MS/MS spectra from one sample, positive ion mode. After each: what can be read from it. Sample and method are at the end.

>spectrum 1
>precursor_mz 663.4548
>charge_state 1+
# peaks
(439.2038 | 100) C26H32O4P+
(495.2652 | 90) C30H40O4P+
(607.3918 | 81) C38H56O4P+
(383.1437 | 68)
(663.4539 | 54) C42H64O4P+ (precursor)
(327.0792 | 48)
(551.3295 | 39) C34H48O4P+
(440.2064 | 34)
(251.0484 | 32)
(496.2701 | 28)
(384.1476 | 19)
(608.3947 | 19)
(328.0825 | 15)
(147.1176 | 12)
Assignment: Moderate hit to Tris(2,4-di-tert-butylphenyl)phosphate, CC(C)(C)c1ccc(OP(=O)(Oc2ccc(C(C)(C)C)cc2C(C)(C)C)Oc2ccc(C(C)(C)C)cc2C(C)(C)C)c(C(C)(C)C)c1; C42H63O4P as [M+H]+. The formula is firmer than the structure. Compound class: Organic acids and derivatives > Organic phosphoric acids and derivatives. RT 9.9 min.

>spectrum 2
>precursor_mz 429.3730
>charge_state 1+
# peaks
(429.3742 | 100) C29H49O2+ (precursor)
(165.0913 | 51) C10H13O2+
(163.1124 | 12) C11H15O+
(205.1243 | 6)
(177.0917 | 6) C11H13O2+
(191.1043 | 6)
(166.0949 | 5)
(167.0702 | 5)
(149.0966 | 5) C10H13O+
(219.1391 | 4) C14H19O2+
(411.3640 | 4) C29H47O+
(289.2178 | 3) C19H29O2+
(303.2317 | 3) C20H31O2+
(247.1706 | 3) C16H23O2+
Assignment: Ion formula C29H49O2+; adduct and structure open. Class: Prenol lipids. RT 8.8 min.

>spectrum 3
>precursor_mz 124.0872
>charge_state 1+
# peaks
(124.0866 | 100) C6H10N3+ (precursor)
(83.0611 | 8) C4H7N2+
(107.0635 | 7)
Assignment: Ion formula C6H10N3+; adduct and structure open. RT 8.8 min.

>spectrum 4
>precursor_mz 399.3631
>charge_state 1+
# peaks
(399.3620 | 100) C28H47O+ (precursor)
(97.0641 | 14) C6H9O+
(109.0641 | 10) C7H9O+
(123.0800 | 3) C8H11O+
(255.2081 | 3)
(381.3542 | 3)
(79.0535 | 2) C6H7+
(191.1455 | 2)
(382.3517 | 2)
(177.1241 | 2)
(177.1675 | 2)
(256.2104 | 2)
(110.0718 | 1)
(209.0648 | 1)
Assignment: Ion formula C28H47O+; adduct and structure open. Class: Steroids and steroid derivatives. RT 9.2 min.
Ranked candidates for C28H46O [M+H]+: CCC(C)CCCC(C)C1CCC2C3CCC4=CC(=O)CCC4(C)C3CCC12C: 0.21; campest-4-en-3-one, CC(C)C(C)CCC(C)C1CCC2C3CCC4=CC(=O)CCC4(C)C3CCC12C: 0.12; CCC(CCCC(C)C)C1CCC2C3CCC4=CC(=O)CCC4(C)C3CCC12C: 0.06; CC(C)CCCC(C)C1CCC2C3C(C)CC4=CC(=O)CCC4(C)C3CCC12C: 0.06; CCC(CCCC1CCC2C3CCC4=CC(=O)CCC4(C)C3CCC12C)C(C)C: 0.05; not listed: 0.50

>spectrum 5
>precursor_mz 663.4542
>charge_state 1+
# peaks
(439.2030 | 100) C26H32O4P+
(607.3946 | 88) C38H56O4P+
(495.2679 | 85) C30H40O4P+
(663.4550 | 76) C42H64O4P+ (precursor)
(383.1407 | 66) C22H24O4P+
(327.0779 | 58)
(251.0473 | 39)
(551.3309 | 35) C34H48O4P+
(496.2709 | 28)
(608.3932 | 23)
(440.2091 | 23)
(552.3293 | 18)
(384.1423 | 16)
(328.0831 | 13)
Assignment: C42H63O4P, seen as [M+H]+. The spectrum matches Tris(2,4-di-tert-butylphenyl)phosphate, CC(C)(C)c1ccc(OP(=O)(Oc2ccc(C(C)(C)C)cc2C(C)(C)C)Oc2ccc(C(C)(C)C)cc2C(C)(C)C)c(C(C)(C)C)c1 (MSI level 2). Compound class: Organic acids and derivatives > Organic phosphoric acids and derivatives. RT 9.9 min.

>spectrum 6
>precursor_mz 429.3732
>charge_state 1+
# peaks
(429.3730 | 100) C29H49O2+ (precursor)
(165.0911 | 58) C10H13O2+
(163.1127 | 11) C11H15O+
(205.1217 | 9) C13H17O2+
(219.1382 | 6) C14H19O2+
(191.1056 | 6) C12H15O2+
(289.2152 | 5) C19H29O2+
(166.0952 | 4)
(149.0954 | 4) C10H13O+
(303.2325 | 3) C20H31O2+
(401.3416 | 3) C27H45O2+
(81.0691 | 3) C6H9+
(233.1509 | 3)
(135.0808 | 3) C9H11O+
Assignment: Ion formula C29H49O2+; adduct and structure open. Class: Prenol lipids. RT 9.3 min.

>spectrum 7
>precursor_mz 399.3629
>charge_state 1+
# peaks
(399.3625 | 100) C28H47O+ (precursor)
(97.0640 | 22) C6H9O+
(109.0646 | 14) C7H9O+
(381.3513 | 7) C28H45+
(123.0812 | 4) C8H11O+
(161.1331 | 3) C12H17+
(95.0862 | 3) C7H11+
(149.1317 | 3) C11H17+
(397.1936 | 2)
(151.1505 | 2)
(343.3027 | 2)
(382.3562 | 2)
(177.1535 | 2)
(177.1290 | 2)
Assignment: C28H47O+; most likely C28H46O as [M+H]+. No structure assigned. Class: Steroids and steroid derivatives. RT 9.2 min.
Ranked candidates for C28H46O [M+H]+: campest-4-en-3-one, CC(C)C(C)CCC(C)C1CCC2C3CCC4=CC(=O)CCC4(C)C3CCC12C: 0.18; CCC(C)CCCC(C)C1CCC2C3CCC4=CC(=O)CCC4(C)C3CCC12C: 0.17; CC(C)CCCC(C)C1CCC2C3C(C)CC4=CC(=O)CCC4(C)C3CCC12C: 0.08; CCC(CCCC1CCC2C3CCC4=CC(=O)CCC4(C)C3CCC12C)C(C)C: 0.07; CC(C)CCCC(C)C1CCC2(C)C3CCC4=CC(=O)CCC4(C)C3CCC12C: 0.06; not listed: 0.44

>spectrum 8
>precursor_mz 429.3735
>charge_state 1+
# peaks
(429.3733 | 100) C29H49O2+ (precursor)
(165.0913 | 56) C10H13O2+
(163.1120 | 11) C11H15O+
(205.1227 | 6) C13H17O2+
(166.0951 | 5)
(219.1360 | 5)
(191.1070 | 4) C12H15O2+
(177.0905 | 4) C11H13O2+
(149.0970 | 3) C10H13O+
(411.3635 | 3) C29H47O+
(303.2312 | 3) C20H31O2+
(317.2503 | 2)
(233.1555 | 2)
(175.1113 | 2) C12H15O+
Assignment: Ion formula C29H49O2+; adduct and structure open. Class: Prenol lipids. RT 9.3 min.

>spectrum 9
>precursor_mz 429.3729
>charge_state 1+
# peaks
(429.3735 | 100) C29H49O2+ (precursor)
(165.0914 | 51) C10H13O2+
(163.1125 | 9) C11H15O+
(205.1224 | 8) C13H17O2+
(219.1365 | 6) C14H19O2+
(149.0948 | 5) C10H13O+
(233.1517 | 5) C15H21O2+
(191.1098 | 5)
(177.0914 | 4) C11H13O2+
(83.0838 | 4)
(166.0954 | 4)
(275.2055 | 3)
(303.2402 | 3)
(411.3634 | 3) C29H47O+
Assignment: Ion formula C29H49O2+; adduct and structure open. RT 8.8 min.

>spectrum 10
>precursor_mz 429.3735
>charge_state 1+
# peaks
(429.3734 | 100) C29H49O2+ (precursor)
(165.0915 | 58) C10H13O2+
(167.0708 | 15)
(275.2021 | 7) C18H27O2+
(373.3132 | 7)
(163.1116 | 6) C11H15O+
(177.0932 | 6)
(137.0970 | 6) C9H13O+
(219.1385 | 6) C14H19O2+
(166.0955 | 5)
(303.2348 | 5)
(193.0834 | 4)
(191.1067 | 4) C12H15O2+
(173.0971 | 4)
Assignment: Ion formula C29H49O2+; adduct and structure open. Class: Prenol lipids. RT 8.8 min.
Ranked candidates: C=C(C)CCCC(C)CCCC(C)CCCC1(C)CCc2c(C)c(O)c(C)c(C)c2O1 as [M+H]+: 0.23; Tocopherylquinone, CC1=C(C)C(=O)C(CCC(C)(O)CCCC(C)CCCC(C)CCCC(C)C)=C(C)C1=O as [M+H-H2O]+: 0.08; C=C(C)C(CCC(C)CCCC(C)C)CCC1(C)CCc2c(C)c(O)c(C)c(C)c2O1 as [M+H]+: 0.04; not listed: 0.65
